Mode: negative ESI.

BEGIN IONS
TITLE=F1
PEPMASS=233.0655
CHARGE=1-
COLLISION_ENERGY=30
59.0123 60 C2H3O2-
87.0070 14 C3H3O3-
93.0329 49 C6H5O-
99.9244 12
100.9244 22
111.0438 10 C6H7O2-
116.9194 15
117.9273 13
173.0440 100 C7H9O5-
176.9412 23
187.9335 14
188.9409 23
191.0544 12 C7H11O6-
233.0652 82 C9H13O7- (precursor)
END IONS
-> Composition C9H13O7-; not identified further. Likely class: Organooxygen compounds. (p = 1.00). RT 8.2 min.

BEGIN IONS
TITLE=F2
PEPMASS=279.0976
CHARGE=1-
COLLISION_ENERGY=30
109.0154 6
113.0341 17 C4H5N2O2-
126.0419 36
147.0434 19 C9H7O2-
148.0746 6 C9H10NO-
164.0701 100 C9H10NO2-
175.0862 22 C10H11N2O-
181.0701 14
198.9955 16
199.0861 4 C12H11N2O-
200.0703 15 C12H10NO2-
217.0965 26 C12H13N2O2-
244.0607 12 C13H10NO4-
261.0869 48 C13H13N2O4-
END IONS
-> Neutral formula C13H16N2O5 ([M-H]-); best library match Asp-Phe, SMILES NC(CC(=O)O)C(=O)NC(Cc1ccccc1)C(=O)O. Compound class: Organic acids and derivatives > Carboxylic acids and derivatives. RT 8.3 min.

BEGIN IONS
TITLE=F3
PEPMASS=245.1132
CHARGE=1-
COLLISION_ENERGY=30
78.9575 2
102.0545 10 C4H8NO2-
110.9836 2
111.0072 6
115.0861 14 C5H11N2O-
116.0701 81 C5H10NO2-
128.0336 37 C5H6NO3-
154.9973 2
157.1330 27 C8H17N2O-
183.1124 13 C9H15N2O2-
201.1231 52 C9H17N2O3-
201.1444 2
227.1025 43 C10H15N2O4-
245.1133 100 C10H17N2O5- (precursor)
END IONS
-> [M-H]- of Val-Glu (C10H18N2O5); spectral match. CC(C)C(N)C(=O)NC(CCC(=O)O)C(=O)O. RT 8.4 min.

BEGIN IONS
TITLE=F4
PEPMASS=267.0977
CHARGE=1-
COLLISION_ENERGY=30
73.0392 68 C2H5N2O-
81.0443 4
108.0549 12
119.0486 10 C8H7O-
130.0859 51
131.0443 13 C4H7N2O3-
136.0751 4 C8H10NO-
141.1017 3
180.0650 46 C9H10NO3-
193.0967 57 C10H13N2O2-
206.1290 11
223.1552 28
237.0868 100 C11H13N2O4-
267.0972 95 C12H15N2O5- (precursor)
END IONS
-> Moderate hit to Ser-Tyr, C(c1ccc(O)cc1)C(NC(=O)C(N)CO)C(=O)O; C12H16N2O5 as [M-H]-. The formula is firmer than the structure. Class: Organic acids and derivatives > Carboxylic acids and derivatives. RT 8.4 min.

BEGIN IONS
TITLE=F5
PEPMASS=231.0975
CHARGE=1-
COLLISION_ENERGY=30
71.0123 9 C3H3O2-
88.0389 18 C3H6NO2-
115.0020 40 C4H3O4-
115.0860 100 C5H11N2O-
116.0701 39 C5H10NO2-
143.1174 7 C7H15N2O-
169.0968 5 C8H13N2O2-
187.1074 66 C8H15N2O3-
195.0752 4
198.8108 5
213.0871 10 C9H13N2O4-
231.0975 91 C9H15N2O5- (precursor)
END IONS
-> Composition C9H15N2O5-; not identified further. Likely class: Carboxylic acids and derivatives. (p = 1.00). RT 8.4 min.

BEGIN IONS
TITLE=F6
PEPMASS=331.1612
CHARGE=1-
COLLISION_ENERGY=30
73.0391 20 C2H5N2O-
74.0231 43 C2H4NO2-
104.0338 24 C3H6NO3-
113.0705 16 C5H9N2O-
115.0861 49 C5H11N2O-
145.0606 11 C5H9N2O3-
155.0812 20 C7H11N2O2-
172.1080 23 C7H14N3O2-
200.1395 10 C9H18N3O2-
244.1292 26
257.1613 15
269.1614 34 C12H21N4O3-
301.1505 95 C12H21N4O5-
331.1614 100 C13H23N4O6- (precursor)
END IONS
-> Ion C13H23N4O6-, likely [M-H]- of C13H24N4O6; structure open. Likely class: Polypeptides. (p = 0.94). RT 8.4 min.
Candidates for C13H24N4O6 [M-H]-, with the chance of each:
CC(NC(=O)CNC(=O)C(N)C(C)C)C(=O)NC(CO)C(=O)O (in silico) 22%
other 78%

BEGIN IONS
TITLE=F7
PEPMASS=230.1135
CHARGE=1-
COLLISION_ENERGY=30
58.0283 2
70.0282 13 C3H4NO-
96.0074 16 C4H2NO2-
97.9298 7
113.9246 3
114.0180 39 C4H4NO3-
115.0861 51 C5H11N2O-
141.1024 2
168.1123 2
173.9468 3
185.9469 4
212.1028 100 C9H14N3O3-
230.1134 48 C9H16N3O4- (precursor)
END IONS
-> Composition C9H16N3O4-; not identified further. Likely class: Carboxylic acids and derivatives. (p = 1.00). RT 8.7 min.

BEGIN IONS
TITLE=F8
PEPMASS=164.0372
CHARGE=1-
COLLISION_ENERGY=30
59.0161 6
60.9739 21 CHOS-
63.9608 80
72.0075 10 C2H2NO2-
76.9687 97 CHO2S-
79.9558 81
80.9638 7 HO3S-
100.0387 100 C4H6NO2-
106.8941 6
149.0140 12
164.0371 72 C5H10NO3S- (precursor)
END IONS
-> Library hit: Methionine sulfoxide; C5H11NO3S; [M-H]-; CS(=O)CCC(N)C(=O)O. Class: Organic acids and derivatives / Carboxylic acids and derivatives. RT 8.7 min.

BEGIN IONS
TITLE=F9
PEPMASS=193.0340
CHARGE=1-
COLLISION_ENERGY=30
59.0123 99 C2H3O2-
71.0122 37 C3H3O2-
71.9888 6
72.9915 100 C2HO3-
73.0280 37 C3H5O2-
75.0072 14 C2H3O3-
85.0279 58 C4H5O2-
89.0231 14 C3H5O3-
101.0229 37 C4H5O3-
103.0020 15 C3H3O4-
105.0174 11 C3H5O4-
113.0227 94 C5H5O3-
131.0337 10 C5H7O4-
193.0326 11 C6H9O7- (precursor)
END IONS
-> Composition C6H9O7-; not identified further. Likely class: Organooxygen compounds. (p = 1.00). RT 8.7 min.

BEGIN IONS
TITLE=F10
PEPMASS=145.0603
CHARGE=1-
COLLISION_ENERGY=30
56.9385 6
74.0232 15 C2H4NO2-
84.0439 26 C4H6NO-
86.0236 6
88.0387 15
101.0706 12 C4H9N2O-
109.0394 26 C5H5N2O-
111.8792 7
119.9476 7
125.0337 9
127.0498 100 C5H7N2O2-
128.0339 32 C5H6NO3-
145.0600 73 C5H9N2O3- (precursor)
END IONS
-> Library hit: Glutamine; C5H10N2O3; [M-H]-; N=C(O)CCC(N)C(=O)O. The spectrum does not separate it from Ala-gly (CC(N)C(=O)NCC(=O)O). (Organic acids and derivatives / Carboxylic acids and derivatives). RT 8.7 min.

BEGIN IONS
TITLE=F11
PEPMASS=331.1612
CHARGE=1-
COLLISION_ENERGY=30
74.0231 74 C2H4NO2-
104.0336 29 C3H6NO3-
127.0500 10 C5H7N2O2-
129.1019 23 C6H13N2O-
139.0865 7 C7H11N2O-
141.1015 17 C7H13N2O-
182.1283 30 C9H16N3O-
186.1235 10 C8H16N3O2-
226.1191 17
244.1294 9
251.1502 6 C12H19N4O2-
269.1604 9 C12H21N4O3-
301.1504 100 C12H21N4O5-
331.1615 89 C13H23N4O6- (precursor)
END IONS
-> Ion C13H23N4O6-, likely [M-H]- of C13H24N4O6; structure open. Likely class: Polypeptides. (p = 0.96). RT 8.8 min.
Candidates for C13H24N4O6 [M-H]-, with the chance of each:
Gln-Val-Ser, CC(C)C(NC(=O)C(N)CCC(N)=O)C(=O)NC(CO)C(=O)O 15%
other 85%

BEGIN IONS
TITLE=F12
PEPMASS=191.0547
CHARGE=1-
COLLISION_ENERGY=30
57.0330 2
59.0122 1 C2H3O2-
72.9913 1
85.0279 19 C4H5O2-
87.0070 6 C3H3O3-
93.0328 1 C6H5O-
101.0591 1
102.9468 2
111.0070 11
127.0386 2 C6H7O3-
129.0182 2
147.0288 1
173.0431 1 C7H9O5-
191.0547 100 C7H11O6- (precursor)
END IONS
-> Level 3: C7H12O6 | [M-H]- | Quinic acid or isomer | O=C(O)C1(O)CC(O)C(O)C(O)C1. RT 8.9 min.

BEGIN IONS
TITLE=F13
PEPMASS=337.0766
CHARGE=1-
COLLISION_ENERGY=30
71.0122 6 C3H3O2-
85.0278 4 C4H5O2-
99.0073 3 C4H3O3-
101.0230 1 C4H5O3-
111.0073 1 C5H3O3-
113.0229 8 C5H5O3-
113.9943 4
115.0026 1 C4H3O4-
127.0021 2 C5H3O4-
129.0184 1 C5H5O4-
157.0125 4 C6H5O5-
174.0153 22
277.0561 20 C10H13O9-
337.0767 100 C12H17O11- (precursor)
END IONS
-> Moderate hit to ascorbyl glucoside, O=C1OC(C(O)CO)C(O)=C1OC1OC(CO)C(O)C(O)C1O; C12H18O11 as [M-H]-. The formula is firmer than the structure. (Fatty Acyls). RT 9.0 min.

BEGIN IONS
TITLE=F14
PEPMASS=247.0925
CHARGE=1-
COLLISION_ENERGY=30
74.0232 26 C2H4NO2- glycinate
115.0860 6 C5H11N2O-
118.0494 20 C4H8NO3-
128.0337 12 C5H6NO3-
141.0654 66 C6H9N2O2-
141.1017 3 C7H13N2O-
146.0443 21 C5H8NO4-
159.0754 3 C6H11N2O3-
179.0551 5
185.0554 100 C7H9N2O4-
185.0913 8 C8H13N2O3-
203.0651 9 C7H11N2O5-
247.0927 32 C9H15N2O6- (precursor)
END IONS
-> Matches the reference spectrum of Glu-Thr. Formula C9H16N2O6, ion [M-H]-, structure C(CC(N)C(=O)NC(C(=O)O)C(C)O)C(=O)O. Class: Organic acids and derivatives / Carboxylic acids and derivatives. RT 9.2 min.

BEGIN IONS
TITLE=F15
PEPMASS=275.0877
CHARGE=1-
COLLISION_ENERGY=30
84.0437 2
100.0388 2
102.0544 23 C4H8NO2-
127.0497 10 C5H7N2O2-
128.0338 100 C5H6NO3-
129.0373 2
146.0443 65 C5H8NO4-
169.0971 3
213.0869 4 C9H13N2O4-
239.0653 3
257.0777 10 C10H13N2O6-
275.0863 36 C10H15N2O7- (precursor)
END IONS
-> Composition C10H15N2O7-; not identified further. Likely class: Carboxylic acids and derivatives. (p = 1.00). RT 9.3 min.

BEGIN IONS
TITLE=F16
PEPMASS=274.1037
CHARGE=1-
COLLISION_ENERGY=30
82.0283 4 C4H4NO-
84.0434 2 C4H6NO-
99.9245 4
101.0706 9 C4H9N2O-
116.9273 3
127.0497 42 C5H7N2O2-
128.0336 25 C5H6NO3-
145.0603 100 C5H9N2O3-
168.1130 11
194.0923 20 C9H12N3O2-
212.1027 16 C9H14N3O3-
238.0815 26 C10H12N3O4-
256.0927 57 C10H14N3O5-
274.1025 38 C10H16N3O6- (precursor)
END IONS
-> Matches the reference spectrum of gamma-Glutamylglutamine. Formula C10H17N3O6, ion [M-H]-, structure NC(=O)CCC(NC(=O)CCC(N)C(=O)O)C(=O)O. The isomer Glu-Gln (NC(=O)CCC(NC(=O)C(N)CCC(=O)O)C(=O)O) fits about as well. RT 9.5 min.

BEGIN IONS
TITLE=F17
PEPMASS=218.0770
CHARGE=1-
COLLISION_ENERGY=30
74.0232 68 C2H4NO2-
85.0393 20 C3H5N2O-
87.0546 15 C3H7N2O-
99.0549 24 C4H7N2O-
104.0337 28 C3H6NO3-
113.0340 73 C4H5N2O2-
131.0446 26 C4H7N2O3-
144.0762 30 C5H10N3O2-
154.0133 11 C6H4NO4-
156.0764 39 C6H10N3O2-
171.0399 30 C6H7N2O4-
188.0662 100 C6H10N3O4-
201.0505 8 C7H9N2O5-
218.0771 54 C7H12N3O5- (precursor)
END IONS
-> Ion C7H12N3O5-, likely [M-H]- of C7H13N3O5; structure open. (p = 1.00). RT 9.5 min.
Candidates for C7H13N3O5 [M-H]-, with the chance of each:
Gly-Gly-Ser, NCC(=O)NCC(=O)NC(CO)C(=O)O 35%
Asparaginyl-Serine, NC(=O)CC(N)C(=O)NC(CO)C(=O)O 5%
other 60%

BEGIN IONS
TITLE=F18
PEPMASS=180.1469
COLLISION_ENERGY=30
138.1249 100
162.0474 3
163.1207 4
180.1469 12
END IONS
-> Not annotated. RT 9.6 min.

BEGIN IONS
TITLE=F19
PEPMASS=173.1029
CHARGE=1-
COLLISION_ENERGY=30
131.0810 100 C5H11N2O2-
156.0762 4 C6H10N3O2-
173.1028 9 C6H13N4O2- (precursor)
END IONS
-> Arginine, NC(N)=NCCCC(N)C(=O)O; C6H14N4O2, [M-H]-. No standard was run. Likely class: Carboxylic acids and derivatives. (p = 0.92). RT 9.6 min.
Candidates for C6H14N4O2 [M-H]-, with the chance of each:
Arginine, NC(N)=NCCCC(N)C(=O)O 92%
other 8%

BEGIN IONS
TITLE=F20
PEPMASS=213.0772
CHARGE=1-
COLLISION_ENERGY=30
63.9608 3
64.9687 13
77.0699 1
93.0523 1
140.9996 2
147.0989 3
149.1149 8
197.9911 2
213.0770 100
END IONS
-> Not annotated. RT 9.6 min.

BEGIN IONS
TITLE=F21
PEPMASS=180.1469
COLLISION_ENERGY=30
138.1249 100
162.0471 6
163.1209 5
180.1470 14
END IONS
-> No annotation. RT 9.6 min.

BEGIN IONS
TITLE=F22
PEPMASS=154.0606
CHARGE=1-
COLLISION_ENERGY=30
67.0285 2 C3H3N2-
72.0075 6 C2H2NO2-
80.0364 3
81.0442 5 C4H5N2-
93.0442 34 C5H5N2-
108.0551 5 C5H6N3-
109.0391 3 C5H5N2O-
110.0707 13 C5H8N3-
118.0397 2 C6H4N3-
136.0501 7 C6H6N3O-
137.0340 35 C6H5N2O2-
154.0606 100 C6H8N3O2- (precursor)
END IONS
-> Putatively histidine (C6H9N3O2, [M-H]-): NC(Cc1cnc[nH]1)C(=O)O. RT 9.7 min.

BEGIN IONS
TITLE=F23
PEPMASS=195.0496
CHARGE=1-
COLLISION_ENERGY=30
59.0122 15 C2H3O2-
71.0122 5 C3H3O2-
72.9914 3 C2HO3-
75.0072 55 C2H3O3-
85.0276 3 C4H5O2-
87.0069 9 C3H3O3-
89.0227 2 C3H5O3-
96.9680 16
99.0073 3 C4H3O3-
129.0176 21 C5H5O4-
138.8438 2
177.0389 12 C6H9O6-
195.0497 100 C6H11O7- (precursor)
END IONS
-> Tentative: Gluconic acid (C6H12O7, [M-H]-), O=C(O)C(O)C(O)C(O)C(O)CO, or a close isomer. RT 9.7 min.

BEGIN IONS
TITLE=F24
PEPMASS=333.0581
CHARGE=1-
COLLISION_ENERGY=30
78.9574 13 O3P-
96.9680 3 H2O4P-
152.9942 63 C3H6O5P-
171.0047 7 C3H8O6P-
241.0107 35 C6H10O8P-
259.0212 3 C6H12O9P-
333.0580 100 C9H18O11P- (precursor)
END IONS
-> Ion C9H18O11P-, likely [M-H]- of C9H19O11P; structure open. Likely class: Glycerophospholipids. (p = 1.00). RT 9.9 min.
Candidates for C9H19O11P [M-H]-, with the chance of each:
Glycerylphosphoinositol, O=P(O)(OCC(O)CO)OC1C(O)C(O)C(O)C(O)C1O 49%
O=P(O)(OCC(O)CO)OC1OC(CO)C(O)C(O)C1O 7%
O=P(O)(OC(CO)CO)OC1C(O)C(O)C(O)C(O)C1O (in silico) 3%
other 41%

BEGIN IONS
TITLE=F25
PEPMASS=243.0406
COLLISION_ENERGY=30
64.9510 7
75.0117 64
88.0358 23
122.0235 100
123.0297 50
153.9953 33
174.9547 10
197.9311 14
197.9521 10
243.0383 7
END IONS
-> No annotation. RT 10.0 min.

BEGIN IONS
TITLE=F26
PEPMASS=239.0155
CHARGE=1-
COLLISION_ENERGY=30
64.9507 3 HS2-
74.0054 54 C2H4NS-
86.0229 9 C3H4NO2-
120.0109 100 C3H6NO2S-
151.9829 12 C3H6NO2S2-
221.0654 2
239.0142 3 C6H11N2O4S2- (precursor)
END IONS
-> C6H12N2O4S2, seen as [M-H]-. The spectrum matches Cystine, O=C(O)C(N)CSSCC(N)C(=O)O (MSI level 2). RT 10.0 min.

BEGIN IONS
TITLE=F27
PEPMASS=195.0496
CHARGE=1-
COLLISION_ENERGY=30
57.0331 3 C3H5O-
59.0124 13 C2H3O2-
71.0125 5 C3H3O2-
72.9916 3 C2HO3-
75.0072 84 C2H3O3-
85.0280 12 C4H5O2-
87.0072 11 C3H3O3-
92.9273 3
92.9495 3
99.0074 13 C4H3O3-
129.0178 40 C5H5O4-
159.0287 10 C6H7O5-
177.0379 4 C6H9O6-
195.0498 100 C6H11O7- (precursor)
END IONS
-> [M-H]- of C6H12O7. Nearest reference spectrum Gluconic acid, O=C(O)C(O)C(O)C(O)C(O)CO; the fit is partial, so an isomer is as likely. RT 10.4 min.

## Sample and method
MS platform: Thermo Q Exactive Plus Orbitrap
Method: HILIC, negative mode
Run type: pooled QC
Sample: material: Jejunum
Study: Metabolomics Analysis of Time-Series Gastrointestinal Lumen Samples
